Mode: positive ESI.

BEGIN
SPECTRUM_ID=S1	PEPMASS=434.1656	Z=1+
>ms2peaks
ion at 224.0993, 49;
ion at 223.0967, 999 "C12H15O4+";
ion at 205.0860, 178 "C12H13O3+";
ion at 163.0754, 512 "C10H11O2+";
ion at 137.0598, 70 "C8H9O2+";
ion at 131.0492, 131 "C9H7O+"
END
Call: C18H28NO11+; most likely C18H24O11 as [M+NH4]+. No structure assigned. Elutes at 1.4 min.

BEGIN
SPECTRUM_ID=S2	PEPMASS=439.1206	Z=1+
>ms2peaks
ion at 439.1212, 315 "C18H24NaO11+ (precursor)";
ion at 397.0710, 58;
ion at 327.0999, 40;
ion at 264.0927, 50;
ion at 263.0888, 999 "C12H16NaO5+";
ion at 254.0336, 191;
ion at 236.0231, 116;
ion at 228.0545, 43;
ion at 210.0439, 186;
ion at 199.0212, 45 "C6H8NaO6+";
ion at 192.0332, 64
END
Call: C18H24NaO11+; most likely C18H24O11 as [M+Na]+. No structure assigned. Another ion of the same compound would help confirm this. Elutes at 1.5 min.

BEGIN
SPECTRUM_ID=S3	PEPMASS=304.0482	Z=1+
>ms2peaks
ion at 304.0480, 177 "C11H14NO7S+ (precursor)";
ion at 286.0377, 494 "C11H12NO6S+ (loss of H2O)";
ion at 268.0272, 439 "C11H10NO5S+ (loss of 2 H2O)";
ion at 254.0334, 100 "C7H12NO7S+ (loss of C4H2)";
ion at 244.0274, 999 "C9H10NO5S+ (loss of C2H4O2)";
ion at 240.0327, 254 "C10H10NO4S+ (loss of CH2O2 + H2O)";
ion at 210.0438, 63;
ion at 202.0168, 219 "C7H8NO4S+";
ion at 198.0218, 98 "C8H8NO3S+";
ion at 184.0063, 130 "C7H6NO3S+";
ion at 156.0109, 52 "C6H6NO2S+";
ion at 154.1230, 71;
ion at 86.0966, 52;
ion at 85.0285, 98 "C4H5O2+"
END
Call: Ion formula probably C11H14NO7S+. Elutes at 1.5 min.

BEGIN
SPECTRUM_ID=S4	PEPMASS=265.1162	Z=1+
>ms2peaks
ion at 265.1157, 999 "C11H18N2NaO4+ (precursor)";
ion at 248.0894, 186 "C11H15NNaO4+ (loss of NH3)";
ion at 242.0403, 31;
ion at 198.0504, 186;
ion at 169.0584, 139 "C5H10N2NaO3+ (loss of C6H8O)";
ion at 152.0319, 152 "C5H7NNaO3+";
ion at 151.0479, 124 "C5H8N2NaO2+";
ion at 147.0764, 62 "C5H11N2O3+";
ion at 136.0757, 92 "C8H10NO+";
ion at 130.0499, 563 "C5H8NO3+";
ion at 129.0657, 67 "C5H9N2O2+";
ion at 123.0527, 47 "C4H8N2NaO+";
ion at 91.0543, 74 "C7H7+";
ion at 84.0445, 113 "C4H6NO+"
END
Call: C11H18N2NaO4+; most likely C11H18N2O4 as [M+Na]+. No structure assigned. Class: Carboxylic acids and derivatives. Elutes at 1.5 min.
Candidates for C11H18N2O4 [M+Na]+, with the chance of each: 5-amino-2-(hex-2-enoylamino)-5-oxopentanoic acid, CCCC=CC(=O)NC(CCC(N)=O)C(=O)O (in silico) 0.11 | other 0.89

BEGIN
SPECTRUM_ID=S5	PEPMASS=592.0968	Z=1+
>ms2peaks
ion at 413.0427, 87;
ion at 343.0740, 185;
ion at 341.0569, 83 "C7H17O15+";
ion at 340.0508, 71 "C10H14NO12+";
ion at 329.0536, 50;
ion at 328.0502, 179;
ion at 327.0420, 48 "C6H15O15+";
ion at 326.0661, 72;
ion at 325.0632, 999 "C7H17O14+";
ion at 310.0393, 81;
ion at 268.0425, 77 "C15H10NO2S+";
ion at 208.0056, 235 "C9H6NO3S+";
ion at 118.0651, 480 "C8H8N+";
ion at 105.0335, 129 "C7H5O+"
END
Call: Formula only (level 4): ion C22H26NO16S+; adduct uncertain. Elutes at 1.5 min.

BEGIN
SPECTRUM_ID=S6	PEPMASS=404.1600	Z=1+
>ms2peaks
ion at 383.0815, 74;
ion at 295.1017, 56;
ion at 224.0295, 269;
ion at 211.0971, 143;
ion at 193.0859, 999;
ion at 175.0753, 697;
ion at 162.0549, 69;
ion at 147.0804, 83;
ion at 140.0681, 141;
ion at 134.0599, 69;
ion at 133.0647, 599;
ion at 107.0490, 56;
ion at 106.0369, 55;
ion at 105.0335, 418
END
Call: Unknown. Elutes at 1.6 min.

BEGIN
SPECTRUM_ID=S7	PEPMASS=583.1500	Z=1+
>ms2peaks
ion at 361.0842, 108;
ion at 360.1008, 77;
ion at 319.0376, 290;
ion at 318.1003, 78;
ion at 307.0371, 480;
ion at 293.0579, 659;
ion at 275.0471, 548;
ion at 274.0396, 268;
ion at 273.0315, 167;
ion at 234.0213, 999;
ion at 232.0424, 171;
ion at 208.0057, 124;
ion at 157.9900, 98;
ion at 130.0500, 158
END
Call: Unassigned. Elutes at 1.7 min.

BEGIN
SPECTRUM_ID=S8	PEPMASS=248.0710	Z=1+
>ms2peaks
ion at 248.0711, 342 "C11H15NNaO2S+ (precursor)";
ion at 230.1746, 40;
ion at 220.0970, 69;
ion at 185.0811, 68;
ion at 184.0733, 280 "C10H11NNaO+ (loss of CH4OS)";
ion at 136.0757, 187 "C8H10NO+";
ion at 130.0499, 378;
ion at 129.0658, 114;
ion at 124.0868, 42;
ion at 122.0270, 66 "C3H8NO2S+";
ion at 102.0550, 999 "C4H8NO2+";
ion at 91.0542, 500 "C7H7+";
ion at 84.0445, 741 "C4H6NO+"
END
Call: C11H15NNaO2S+; most likely C11H15NO2S as [M+Na]+. No structure assigned. Class: Benzene and substituted derivatives. Another ion of the same compound would help confirm this. Elutes at 1.9 min.

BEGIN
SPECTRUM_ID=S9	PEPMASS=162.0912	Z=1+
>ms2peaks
ion at 162.0914, 402 "C10H12NO+ (precursor)";
ion at 145.0649, 133 "C10H9O+ (loss of NH3)";
ion at 139.9822, 572;
ion at 135.0804, 170 "C9H11O+ (loss of HCN)";
ion at 134.0602, 84 "C8H8NO+ (loss of C2H4)";
ion at 118.0654, 87 "C8H8N+ (loss of C2H4O)";
ion at 117.0699, 202 "C9H9+ (loss of CH3NO)";
ion at 116.9660, 189;
ion at 107.0492, 211 "C7H7O+ (loss of C3H5N)";
ion at 105.0335, 999 "C7H5O+ (loss of C3H7N)";
ion at 102.9703, 120;
ion at 91.0543, 188 "C7H7+ (loss of C3H5NO)";
ion at 84.9598, 471;
ion at 56.9653, 85
END
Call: Composition C10H12NO+; not identified further. May be an in-source fragment. Elutes at 1.9 min.

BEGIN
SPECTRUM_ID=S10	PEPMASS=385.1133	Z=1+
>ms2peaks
ion at 210.0852, 46;
ion at 209.0809, 700 "C11H13O4+";
ion at 209.0447, 51 "C10H9O5+";
ion at 191.0702, 265 "C11H11O3+";
ion at 163.0750, 45 "C10H11O2+";
ion at 150.0631, 43;
ion at 149.0598, 999 "C9H9O2+";
ion at 147.0442, 85 "C9H7O2+";
ion at 131.0491, 126 "C9H7O+";
ion at 123.0441, 128 "C7H7O2+"
END
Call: Composition C17H21O10+; not identified further. Elutes at 1.9 min.

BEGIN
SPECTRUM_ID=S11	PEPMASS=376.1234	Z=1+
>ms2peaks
ion at 183.0652, 999 "C9H11O4+";
ion at 165.0547, 116 "C9H9O3+";
ion at 139.0753, 554 "C8H11O2+";
ion at 124.0519, 61
END
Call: C15H22NO10+; most likely C15H18O10 as [M+NH4]+. No structure assigned. Elutes at 1.9 min.

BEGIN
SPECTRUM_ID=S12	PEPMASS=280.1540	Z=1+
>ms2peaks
ion at 280.1539, 473 "C15H22NO4+ (precursor)";
ion at 221.0811, 101 "C12H13O4+ (piece *CC(CC(=O)O)OC(=O)Cc1ccccc1)";
ion at 91.0542, 63 "C7H7+ benzyl/tropylium";
ion at 85.0285, 999 "C4H5O2+ acylcarnitine marker";
ion at 60.0812, 121 "C3H10N+ protonated trimethylamine"
END
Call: Level 2: Phenylacetyl-carnitine | C15H22NO4 | [M]+ | C[N+](C)(C)CC(CC(=O)O)OC(=O)Cc1ccccc1. Elutes at 2.0 min.

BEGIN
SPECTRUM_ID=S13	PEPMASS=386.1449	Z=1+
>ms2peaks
ion at 194.0894, 44;
ion at 193.0860, 999 "C11H13O3+";
ion at 175.0755, 703 "C11H11O2+";
ion at 147.0805, 94 "C10H11O+";
ion at 133.0648, 630 "C9H9O+";
ion at 107.0492, 53 "C7H7O+"
END
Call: C17H24NO9+; most likely C17H20O9 as [M+NH4]+. No structure assigned. Elutes at 2.1 min.

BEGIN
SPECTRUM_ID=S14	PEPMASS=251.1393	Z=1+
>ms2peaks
ion at 251.1392, 891 "C13H19N2O3+ (precursor)";
ion at 229.0382, 93;
ion at 192.1019, 707 "C11H14NO2+ (loss of C2H5NO)";
ion at 177.0548, 638 "C10H9O3+ (loss of C3H10N2)";
ion at 163.1231, 75 "C10H15N2+ (loss of C3H4O3)";
ion at 148.1122, 999 "C10H14N+";
ion at 146.0965, 351 "C10H12N+";
ion at 145.0285, 192;
ion at 134.0965, 246 "C9H12N+";
ion at 130.0864, 127 "C6H12NO2+";
ion at 120.0809, 145 "C8H10N+";
ion at 94.0652, 252 "C6H8N+";
ion at 84.0809, 348 "C5H10N+";
ion at 82.0654, 86 "C5H8N+"
END
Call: Composition C13H19N2O3+; not identified further. Elutes at 2.1 min.

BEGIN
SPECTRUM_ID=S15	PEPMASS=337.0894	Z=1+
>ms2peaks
ion at 337.0900, 484 "C14H18NaO8+ (precursor)";
ion at 278.1027, 60;
ion at 273.0652, 100;
ion at 199.0214, 999 "C6H8NaO6+";
ion at 194.0816, 54;
ion at 185.0445, 41 "C8H9O5+";
ion at 181.0108, 233 "C6H6NaO5+";
ion at 176.0703, 171;
ion at 161.0576, 780 "C8H10NaO2+";
ion at 148.0758, 179;
ion at 94.0653, 138;
ion at 85.0286, 289 "C4H5O2+"
END
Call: C14H18NaO8+; most likely C14H18O8 as [M+Na]+. No structure assigned. Class: Organooxygen compounds. Elutes at 2.4 min.

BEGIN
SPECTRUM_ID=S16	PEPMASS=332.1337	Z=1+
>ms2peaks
ion at 189.1123, 80 "C9H17O4+";
ion at 151.0755, 45 "C9H11O2+";
ion at 141.0183, 144 "C6H5O4+";
ion at 140.0789, 40;
ion at 139.0755, 999 "C8H11O2+";
ion at 131.0340, 44 "C5H7O4+";
ion at 125.0963, 45 "C8H13O+";
ion at 113.0234, 44 "C5H5O3+";
ion at 107.0492, 318 "C7H7O+";
ion at 85.0286, 177 "C4H5O2+"
END
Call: C14H22NO8+; most likely C14H18O8 as [M+NH4]+. No structure assigned. Elutes at 2.4 min.

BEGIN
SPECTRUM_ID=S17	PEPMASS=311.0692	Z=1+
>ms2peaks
ion at 252.1219, 63;
ion at 191.0703, 290 "C11H11O3+";
ion at 164.0378, 739 "C5H10NO3S+";
ion at 150.0916, 140 "C9H12NO+";
ion at 148.0394, 655 "C8H6NO2+";
ion at 146.0272, 115 "C5H8NO2S+";
ion at 132.0119, 44 "C4H6NO2S+";
ion at 130.0499, 53 "C5H8NO3+";
ion at 122.0271, 999 "C3H8NO2S+";
ion at 118.0322, 71 "C4H8NOS+";
ion at 85.0286, 106 "C4H5O2+";
ion at 76.0219, 87 "C2H6NS+"
END
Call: C13H15N2O5S+; most likely C13H14N2O5S as [M+H]+. No structure assigned. Class: Carboxylic acids and derivatives. Elutes at 2.4 min.

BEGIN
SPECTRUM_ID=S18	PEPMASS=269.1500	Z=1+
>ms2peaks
ion at 252.1232, 91 "C13H18NO4+ (loss of NH3)";
ion at 198.0842, 191;
ion at 197.0813, 84;
ion at 187.1123, 141;
ion at 147.0765, 594 "C5H11N2O3+";
ion at 140.1071, 205 "C8H14NO+";
ion at 130.0500, 999 "C5H8NO3+";
ion at 129.0659, 407 "C5H9N2O2+";
ion at 123.0805, 766 "C8H11O+";
ion at 107.0490, 86;
ion at 95.0856, 559 "C7H11+";
ion at 84.0446, 210 "C4H6NO+";
ion at 83.0605, 114 "C4H7N2+";
ion at 81.0701, 238 "C6H9+"
END
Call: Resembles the [M+H]+ spectrum of FA 9:2 amide of glutamine (m/z 283.1652); the precursor differs by -CH2. Likely C13H20N2O4, observed as [M+H]+. Reads as one CH2 fewer (demethylated form or lower homolog). The link is tentative. Elutes at 2.4 min.

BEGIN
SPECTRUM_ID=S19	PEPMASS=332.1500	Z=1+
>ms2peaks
ion at 332.1535, 92 "C18H22NO5+ (precursor)";
ion at 211.1333, 125 "C12H19O3+";
ion at 193.1225, 505 "C12H17O2+";
ion at 175.1119, 160 "C12H15O+";
ion at 151.1119, 103 "C10H15O+";
ion at 151.0754, 130 "C9H11O2+";
ion at 147.1169, 257 "C11H15+";
ion at 137.0598, 96 "C8H9O2+";
ion at 133.1013, 999 "C10H13+";
ion at 131.0855, 88 "C10H11+";
ion at 119.0857, 116 "C9H11+";
ion at 105.0701, 114 "C8H9+";
ion at 91.0543, 130 "C7H7+";
ion at 85.0286, 267 "C4H5O2+"
END
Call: The ion is best explained as C18H22NO5+. Elutes at 2.5 min.

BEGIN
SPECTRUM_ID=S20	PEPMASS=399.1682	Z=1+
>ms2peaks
ion at 353.1613, 157 "C19H21N4O3+ (loss of CH2O2)";
ion at 335.1495, 64 "C19H19N4O2+ (loss of CH2O2 + H2O)";
ion at 223.0945, 371 "C10H13N3O3+•";
ion at 195.0765, 999 "C9H11N2O3+";
ion at 159.0916, 48 "C10H11N2+";
ion at 153.0660, 181 "C7H9N2O2+";
ion at 130.0652, 96 "C9H8N+";
ion at 125.0710, 339 "C6H9N2O+"
END
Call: C20H23N4O5+; most likely C20H22N4O5 as [M+H]+. No structure assigned. Class: Carboxylic acids and derivatives. Elutes at 2.6 min.
Candidates for C20H22N4O5 [M+H]+, with the chance of each: O=C(CC1NC(=O)C2CCCN2C1=O)NC(Cc1c[nH]c2ccccc12)C(=O)O (in silico) 0.21 | other 0.79

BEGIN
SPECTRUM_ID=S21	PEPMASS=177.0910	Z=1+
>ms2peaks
ion at 177.0911, 999 "C11H13O2+ (precursor)";
ion at 159.0806, 105 "C11H11O+ (loss of H2O)";
ion at 149.0962, 120 "C10H13O+ (loss of CO)";
ion at 133.0648, 614 "C9H9O+ (loss of C2H4O)";
ion at 131.0855, 58 "C10H11+ (loss of CH2O2)";
ion at 130.0652, 80;
ion at 119.0492, 136 "C8H7O+ (loss of C3H6O)";
ion at 107.0492, 440 "C7H7O+ (loss of C4H6O)";
ion at 105.0698, 29 "C8H9+ (loss of C3H4O2)";
ion at 91.0543, 47 "C7H7+ (loss of C4H6O2)";
ion at 58.0656, 51
END
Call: Composition C11H13O2+; not identified further. Elutes at 2.6 min.

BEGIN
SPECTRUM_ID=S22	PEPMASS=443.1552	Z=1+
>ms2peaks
ion at 425.1440, 123 "C20H25O10+ (loss of H2O)";
ion at 407.1339, 123 "C20H23O9+ (loss of 2 H2O)";
ion at 267.1226, 252 "C14H19O5+";
ion at 249.1121, 395 "C14H17O4+";
ion at 231.1017, 325 "C14H15O3+";
ion at 221.1174, 340 "C13H17O3+";
ion at 207.1017, 999 "C12H15O3+";
ion at 203.1066, 401 "C13H15O2+";
ion at 189.0912, 217 "C12H13O2+";
ion at 165.0547, 357 "C9H9O3+";
ion at 153.0547, 130 "C8H9O3+";
ion at 149.0961, 123 "C10H13O+";
ion at 141.0183, 545 "C6H5O4+";
ion at 85.0286, 128 "C4H5O2+"
END
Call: Composition C20H27O11+; not identified further. Elutes at 2.7 min.

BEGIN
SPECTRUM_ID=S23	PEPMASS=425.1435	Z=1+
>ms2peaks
ion at 425.1444, 286 "C20H25O10+ (precursor)";
ion at 407.1334, 141 "C20H23O9+ (loss of H2O)";
ion at 267.1231, 193 "C14H19O5+";
ion at 249.1120, 408 "C14H17O4+";
ion at 231.1019, 428 "C14H15O3+";
ion at 221.1174, 260 "C13H17O3+";
ion at 207.1019, 999 "C12H15O3+";
ion at 203.1069, 450 "C13H15O2+";
ion at 189.0910, 239 "C12H13O2+";
ion at 165.0548, 209 "C9H9O3+";
ion at 153.0547, 107 "C8H9O3+";
ion at 149.0963, 159 "C10H13O+";
ion at 141.0182, 234 "C6H5O4+";
ion at 85.0286, 286 "C4H5O2+"
END
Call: Composition C20H25O10+; not identified further. Elutes at 2.7 min.

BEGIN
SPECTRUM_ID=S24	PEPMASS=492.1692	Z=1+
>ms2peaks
ion at 439.1237, 538 "C20H23O11+ (loss of 2 H2O + NH3)";
ion at 421.1139, 329 "C20H21O10+ (loss of H9NO3)";
ion at 299.1125, 532 "C14H19O7+";
ion at 297.1233, 97;
ion at 281.1017, 999 "C14H17O6+";
ion at 263.1279, 164 "C15H19O4+";
ion at 263.0929, 232 "C14H15O5+";
ion at 239.0916, 955 "C12H15O5+";
ion at 227.1198, 146;
ion at 221.0812, 739 "C12H13O4+";
ion at 197.0814, 78 "C10H13O4+";
ion at 179.0705, 275 "C10H11O3+";
ion at 141.0182, 116 "C6H5O4+";
ion at 85.0286, 134 "C4H5O2+"
END
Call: C20H30NO13+; most likely C20H26O13 as [M+NH4]+. No structure assigned. Elutes at 2.8 min.

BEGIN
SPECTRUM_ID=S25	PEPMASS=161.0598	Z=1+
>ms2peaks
ion at 161.0599, 957 "C10H9O2+ (precursor)";
ion at 134.0682, 48;
ion at 133.0649, 999 "C9H9O+ (loss of CO)";
ion at 118.0414, 414 "C8H6O+•";
ion at 105.0700, 106 "C8H9+ (loss of C2O2)";
ion at 103.0543, 132 "C8H7+ (loss of C2H2O2)";
ion at 79.0545, 66 "C6H7+ (loss of C4H2O2)"
END
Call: C10H10O3, seen as [M+H-H2O]+. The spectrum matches 4-Methoxycinnamic acid, COc1ccc(C=CC(=O)O)cc1 (MSI level 2). Elutes at 2.9 min.

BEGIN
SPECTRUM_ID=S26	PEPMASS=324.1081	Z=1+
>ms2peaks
ion at 301.0956, 118;
ion at 283.0852, 106;
ion at 283.0489, 42;
ion at 241.0743, 87;
ion at 180.1019, 96 "C10H14NO2+";
ion at 168.1021, 193 "C9H14NO2+";
ion at 149.0797, 43;
ion at 148.0757, 999 "C9H10NO+";
ion at 108.0808, 110 "C7H10N+";
ion at 85.0285, 41 "C4H5O2+"
END
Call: C15H18NO7+; most likely C15H17NO7 as [M+H]+. No structure assigned. Elutes at 2.9 min.

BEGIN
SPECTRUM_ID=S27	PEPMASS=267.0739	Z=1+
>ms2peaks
ion at 267.0742, 856 "C13H12N2NaO3+ (precursor)";
ion at 249.1123, 105;
ion at 231.1018, 167;
ion at 221.1176, 146;
ion at 211.0601, 88;
ion at 207.1018, 326;
ion at 203.1069, 332;
ion at 192.0421, 587 "C11H7NNaO+ (loss of C2H5NO2)";
ion at 189.0911, 128;
ion at 170.0603, 539 "C11H8NO+ (loss of C2H4NNaO2)";
ion at 165.0549, 288 "C9H9O3+";
ion at 149.0963, 293;
ion at 101.0235, 145 "C4H5O3+";
ion at 98.0214, 999 "C2H5NNaO2+"
END
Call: C13H12N2NaO3+; most likely C13H12N2O3 as [M+Na]+. No structure assigned. Elutes at 3.0 min.
Candidates for C13H12N2O3 [M+Na]+, with the chance of each: Indolyl-3-acryloylglycine, O=C(O)CNC(=O)C=Cc1c[nH]c2ccccc12 0.18 | 2-[3-(1H-indol-2-yl)prop-2-enoylamino]acetic acid, O=C(O)CNC(=O)C=Cc1cc2ccccc2[nH]1 0.18 | other 0.64

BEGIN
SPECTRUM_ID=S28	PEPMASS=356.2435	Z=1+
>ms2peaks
ion at 356.2437, 999 "C19H34NO5+ (precursor)";
ion at 153.1276, 209 "C10H17O+";
ion at 144.1021, 64 "C7H14NO2+";
ion at 135.1169, 669 "C10H15+";
ion at 109.1013, 108 "C8H13+";
ion at 107.0857, 198 "C8H11+";
ion at 93.0700, 204 "C7H9+";
ion at 85.0286, 267 "C4H5O2+";
ion at 81.0701, 99 "C6H9+";
ion at 79.0545, 106 "C6H7+";
ion at 71.0495, 293 "C4H7O+";
ion at 69.0703, 66 "C5H9+";
ion at 67.0546, 77 "C5H7+";
ion at 60.0813, 207 "C3H10N+"
END
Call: C19H34NO5+; most likely C19H33NO5 as [M+H]+. No structure assigned. Elutes at 3.5 min.

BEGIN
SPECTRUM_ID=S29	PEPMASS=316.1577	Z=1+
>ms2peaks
ion at 316.1577, 999 "C15H26NO4S+ (precursor)";
ion at 227.1098, 158 "C12H19O2S+ (loss of C3H7NO2)";
ion at 212.1648, 441 "C12H22NO2+";
ion at 195.1381, 459 "C12H19O2+";
ion at 161.0600, 137 "C10H9O2+";
ion at 149.1327, 147 "C11H17+";
ion at 147.1171, 140 "C11H15+";
ion at 135.1168, 430 "C10H15+";
ion at 133.1015, 201 "C10H13+";
ion at 107.0857, 179 "C8H11+";
ion at 95.0857, 205 "C7H11+";
ion at 93.0700, 283 "C7H9+";
ion at 81.0700, 295 "C6H9+";
ion at 79.0545, 224 "C6H7+"
END
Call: Ion formula probably C15H26NO4S+. Elutes at 3.5 min.

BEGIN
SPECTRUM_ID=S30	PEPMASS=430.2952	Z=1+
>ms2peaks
ion at 430.2939, 280 "C26H40NO4+ (precursor)";
ion at 412.2849, 999 "C26H38NO3+ (loss of H2O)";
ion at 337.2526, 874 "C24H33O+ (loss of C2H7NO3)";
ion at 319.2421, 575 "C24H31+";
ion at 213.1639, 364 "C16H21+";
ion at 199.1483, 656 "C15H19+";
ion at 173.1326, 294 "C13H17+";
ion at 161.1327, 374 "C12H17+";
ion at 159.1170, 561 "C12H15+";
ion at 158.0815, 471 "C7H12NO3+ (piece *C(C)CCC(=O)NCC(=O)O)";
ion at 157.1014, 266 "C12H13+";
ion at 147.1169, 300 "C11H15+";
ion at 121.1012, 269 "C9H13+";
ion at 76.0396, 831 "C2H6NO2+"
END
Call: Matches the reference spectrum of glycocholic acid. Formula C26H43NO6, ion [M+H-2H2O]+, structure CC(CCC(=O)NCC(=O)O)C1CCC2C3C(O)CC4CC(O)CCC4(C)C3CC(O)C12C. No standard was run, so an isomer is possible. (Lipids and lipid-like molecules > Steroids and steroid derivatives). Elutes at 3.8 min.

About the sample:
Species: Homo sapiens
Instrument: Q Exactive
Method: C18 positive ESI, Q Exactive
Extract: methanol
Material: urine
Clinical group: healthy
Project: Amerindians UrbanizationGradient
